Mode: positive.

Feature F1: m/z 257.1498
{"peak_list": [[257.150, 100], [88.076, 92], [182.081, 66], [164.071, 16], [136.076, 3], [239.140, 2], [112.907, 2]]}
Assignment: C12H21N2O4+; most likely C12H20N2O4 as [M+H]+. No structure assigned. Confidence 0.72. Retention 1.0 min.

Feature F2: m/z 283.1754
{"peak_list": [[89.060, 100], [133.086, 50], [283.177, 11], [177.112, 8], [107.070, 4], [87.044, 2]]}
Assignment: Peaks explained: 177.112 C8H17O4+, 133.086 C6H13O3+, 89.060 C4H9O2+. Level 2: Hexaethylene glycol | C12H26O7 | [M+H]+ | C(O)COCCOCCOCCOCCOCCO No standard was run, so an isomer is possible. Retention 2.9 min.

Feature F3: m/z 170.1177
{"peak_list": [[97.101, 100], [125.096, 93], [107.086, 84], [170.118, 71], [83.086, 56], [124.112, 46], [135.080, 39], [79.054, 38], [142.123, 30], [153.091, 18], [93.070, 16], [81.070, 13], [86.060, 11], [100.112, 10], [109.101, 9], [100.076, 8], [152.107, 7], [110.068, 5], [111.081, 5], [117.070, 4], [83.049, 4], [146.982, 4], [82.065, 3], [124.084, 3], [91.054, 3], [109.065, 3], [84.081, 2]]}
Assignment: Fragments: 125.096 C8H13O+, 97.101 C7H13+. Ion formula C9H16NO2+; adduct and structure open. Confidence 1.00. Retention 4.1 min.

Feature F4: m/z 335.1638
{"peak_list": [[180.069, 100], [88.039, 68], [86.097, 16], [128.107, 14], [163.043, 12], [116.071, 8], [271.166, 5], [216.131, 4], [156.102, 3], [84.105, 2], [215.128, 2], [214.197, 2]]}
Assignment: Peaks explained: 180.069 C6H14NO3S+, 88.039 C3H6NO2+. C14H27N2O5S+; most likely C14H26N2O5S as [M+H]+. No structure assigned. Confidence 0.95. Retention 4.2 min.

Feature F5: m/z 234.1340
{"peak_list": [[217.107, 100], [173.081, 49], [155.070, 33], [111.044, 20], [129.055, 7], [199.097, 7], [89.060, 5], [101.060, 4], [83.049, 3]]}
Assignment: Fragments: 217.107 C10H17O5+, 199.097 C10H15O4+, 173.081 C8H13O4+, 155.070 C8H11O3+, 129.055 C6H9O3+, 111.044 C6H7O2+. Ion formula C10H20NO5+; adduct and structure open. Confidence 1.00. Retention 4.6 min.

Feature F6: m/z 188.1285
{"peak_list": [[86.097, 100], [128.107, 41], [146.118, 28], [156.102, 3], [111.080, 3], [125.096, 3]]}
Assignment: C9H18NO3+; most likely C9H17NO3 as [M+H]+. No structure assigned. Confidence 0.96. Retention 5.2 min.

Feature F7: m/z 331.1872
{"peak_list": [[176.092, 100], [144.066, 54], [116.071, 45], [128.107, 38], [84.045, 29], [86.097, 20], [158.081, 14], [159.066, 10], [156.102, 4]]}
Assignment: C15H27N2O6+; most likely C15H26N2O6 as [M+H]+. No structure assigned. Class: Carboxylic acids and derivatives. Confidence 0.99. Retention 5.4 min.
Chance of each structure for C15H26N2O6 [M+H]+: COC(=O)CCC(NC(=O)C(CC(C)C)NC(C)=O)C(=O)OC: 0.50 | other: 0.50

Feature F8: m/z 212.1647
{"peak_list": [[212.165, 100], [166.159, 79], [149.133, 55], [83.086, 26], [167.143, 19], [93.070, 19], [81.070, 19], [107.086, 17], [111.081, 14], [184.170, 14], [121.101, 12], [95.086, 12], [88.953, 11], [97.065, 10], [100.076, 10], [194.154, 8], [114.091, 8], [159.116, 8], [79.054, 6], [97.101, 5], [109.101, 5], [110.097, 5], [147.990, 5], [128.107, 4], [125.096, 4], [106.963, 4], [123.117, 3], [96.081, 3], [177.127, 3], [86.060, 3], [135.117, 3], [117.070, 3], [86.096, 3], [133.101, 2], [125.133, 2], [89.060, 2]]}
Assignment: Ion formula C12H22NO2+; adduct and structure open. Confidence 1.00. Retention 6.6 min.

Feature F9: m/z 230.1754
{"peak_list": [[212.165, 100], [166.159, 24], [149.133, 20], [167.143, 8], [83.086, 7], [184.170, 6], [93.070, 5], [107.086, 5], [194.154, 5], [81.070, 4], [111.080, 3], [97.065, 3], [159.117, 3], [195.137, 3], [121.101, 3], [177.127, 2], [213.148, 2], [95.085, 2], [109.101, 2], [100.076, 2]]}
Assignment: C12H24NO3+; most likely C12H23NO3 as [M+H]+. No structure assigned. Confidence 0.98. Retention 6.6 min.
Chance of each structure for C12H23NO3 [M+H]+: 12-amino-12-oxododecanoic acid, NC(=O)CCCCCCCCCCC(=O)O (in silico): 0.21 | other: 0.79

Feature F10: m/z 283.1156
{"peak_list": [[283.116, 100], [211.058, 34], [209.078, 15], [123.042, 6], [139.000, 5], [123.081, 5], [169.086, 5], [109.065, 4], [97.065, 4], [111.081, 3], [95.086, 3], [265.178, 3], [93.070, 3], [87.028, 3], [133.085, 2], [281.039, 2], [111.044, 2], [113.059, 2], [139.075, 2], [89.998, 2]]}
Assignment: Assigned ions: 211.058 C8H12NaO5+, 209.078 C9H14NaO4+, 169.086 C9H13O3+, 139.000 C4H4NaO4+, 109.065 C7H9O+, 97.065 C6H9O+. C12H20NaO6+; most likely C12H20O6 as [M+Na]+. No structure assigned. Confidence 0.95. Retention 6.8 min.

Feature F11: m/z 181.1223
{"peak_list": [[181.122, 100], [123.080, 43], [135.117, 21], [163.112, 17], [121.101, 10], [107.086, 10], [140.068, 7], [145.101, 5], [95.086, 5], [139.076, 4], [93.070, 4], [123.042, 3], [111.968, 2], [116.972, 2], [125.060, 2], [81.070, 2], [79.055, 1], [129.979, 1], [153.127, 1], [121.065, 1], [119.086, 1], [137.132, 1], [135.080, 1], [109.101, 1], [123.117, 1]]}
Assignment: Ion formula C11H17O2+; adduct and structure open. Confidence 1.00. Retention 7.9 min.

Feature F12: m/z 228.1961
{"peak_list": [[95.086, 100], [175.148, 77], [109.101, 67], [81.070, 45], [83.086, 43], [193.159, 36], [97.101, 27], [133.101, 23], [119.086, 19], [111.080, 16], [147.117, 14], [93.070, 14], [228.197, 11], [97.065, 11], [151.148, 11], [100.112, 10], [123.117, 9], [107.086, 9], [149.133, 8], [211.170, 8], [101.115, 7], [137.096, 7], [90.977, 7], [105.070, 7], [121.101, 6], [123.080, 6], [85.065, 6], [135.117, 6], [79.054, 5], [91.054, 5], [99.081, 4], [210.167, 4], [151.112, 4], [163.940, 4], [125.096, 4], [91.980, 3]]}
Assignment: Ion formula C13H26NO2+; adduct and structure open. Confidence 1.00. Retention 8.2 min.

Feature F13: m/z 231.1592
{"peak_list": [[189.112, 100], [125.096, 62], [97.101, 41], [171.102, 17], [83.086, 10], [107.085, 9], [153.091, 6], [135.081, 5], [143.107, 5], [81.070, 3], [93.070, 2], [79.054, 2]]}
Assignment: C12H23O4+; most likely C12H22O4 as [M+H]+. No structure assigned. Confidence 1.00. Retention 8.8 min.
Chance of each structure for C12H22O4 [M+H]+: 9-oxo-9-propan-2-yloxynonanoic acid, CC(C)OC(=O)CCCCCCCC(=O)O (in silico): 0.06 | 9-oxo-9-propoxynonanoic acid, CCCOC(=O)CCCCCCCC(=O)O (in silico): 0.05 | other: 0.89

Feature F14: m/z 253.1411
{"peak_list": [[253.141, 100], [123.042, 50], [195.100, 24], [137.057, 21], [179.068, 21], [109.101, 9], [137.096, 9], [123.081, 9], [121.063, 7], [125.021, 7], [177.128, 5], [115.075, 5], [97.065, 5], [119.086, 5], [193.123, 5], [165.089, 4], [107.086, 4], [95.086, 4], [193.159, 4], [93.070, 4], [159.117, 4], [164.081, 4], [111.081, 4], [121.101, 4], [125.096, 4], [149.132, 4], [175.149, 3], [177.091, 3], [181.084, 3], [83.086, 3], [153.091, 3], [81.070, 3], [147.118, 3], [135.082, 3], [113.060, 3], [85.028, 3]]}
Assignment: Main product ions: 195.100 C9H16NaO3+, 179.068 C8H12NaO3+, 137.057 C6H10NaO2+. C12H22NaO4+; most likely C12H22O4 as [M+Na]+. No structure assigned. Confidence 0.90. Retention 8.8 min.

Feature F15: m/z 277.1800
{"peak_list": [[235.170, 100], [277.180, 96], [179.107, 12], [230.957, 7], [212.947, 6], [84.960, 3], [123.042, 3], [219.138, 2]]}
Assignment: Ion formula C17H25O3+; adduct and structure open. Confidence 0.99. Retention 9.1 min.

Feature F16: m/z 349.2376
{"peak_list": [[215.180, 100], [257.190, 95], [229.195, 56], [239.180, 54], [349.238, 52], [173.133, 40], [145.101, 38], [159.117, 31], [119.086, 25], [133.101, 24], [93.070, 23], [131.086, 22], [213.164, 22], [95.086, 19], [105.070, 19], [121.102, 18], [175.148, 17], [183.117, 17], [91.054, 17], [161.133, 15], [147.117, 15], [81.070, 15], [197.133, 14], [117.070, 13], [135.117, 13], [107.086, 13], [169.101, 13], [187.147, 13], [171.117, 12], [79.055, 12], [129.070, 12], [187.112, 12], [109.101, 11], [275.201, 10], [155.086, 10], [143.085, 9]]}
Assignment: Ion formula C21H33O4+; adduct and structure open. Confidence 1.00. Retention 9.3 min.

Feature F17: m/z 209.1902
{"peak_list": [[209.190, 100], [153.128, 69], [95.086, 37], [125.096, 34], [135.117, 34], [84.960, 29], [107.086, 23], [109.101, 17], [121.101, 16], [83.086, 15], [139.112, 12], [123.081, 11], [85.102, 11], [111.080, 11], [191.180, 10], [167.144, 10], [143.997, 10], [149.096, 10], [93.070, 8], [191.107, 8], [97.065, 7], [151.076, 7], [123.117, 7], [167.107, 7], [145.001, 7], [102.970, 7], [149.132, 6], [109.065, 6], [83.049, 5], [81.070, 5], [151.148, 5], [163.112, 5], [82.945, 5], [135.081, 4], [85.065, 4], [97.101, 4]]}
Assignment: Assigned ions: 153.128 C10H17O+, 95.086 C7H11+. Ion formula C14H25O+; adduct and structure open. Confidence 1.00. Retention 9.5 min.

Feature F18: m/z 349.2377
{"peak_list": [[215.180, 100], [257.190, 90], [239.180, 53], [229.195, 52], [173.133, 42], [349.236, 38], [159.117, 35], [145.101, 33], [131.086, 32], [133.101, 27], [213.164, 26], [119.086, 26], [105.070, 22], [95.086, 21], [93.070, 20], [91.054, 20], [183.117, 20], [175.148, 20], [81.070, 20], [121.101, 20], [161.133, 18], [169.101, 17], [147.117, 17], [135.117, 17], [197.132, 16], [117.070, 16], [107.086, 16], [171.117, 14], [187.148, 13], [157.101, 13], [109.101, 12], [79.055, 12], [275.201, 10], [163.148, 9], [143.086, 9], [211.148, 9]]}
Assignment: Main product ions: 257.190 C18H25O+, 239.180 C18H23+, 229.195 C17H25+, 215.180 C16H23+, 173.133 C13H17+, 159.117 C12H15+. Ion formula C21H33O4+; adduct and structure open. Confidence 1.00. Retention 9.7 min.

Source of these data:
Organism listed for the study: Coral
Instrument: Q Exactive
Study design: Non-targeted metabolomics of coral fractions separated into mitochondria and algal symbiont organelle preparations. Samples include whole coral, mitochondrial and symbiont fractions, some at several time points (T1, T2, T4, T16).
Title: Coral Organelles
Accession: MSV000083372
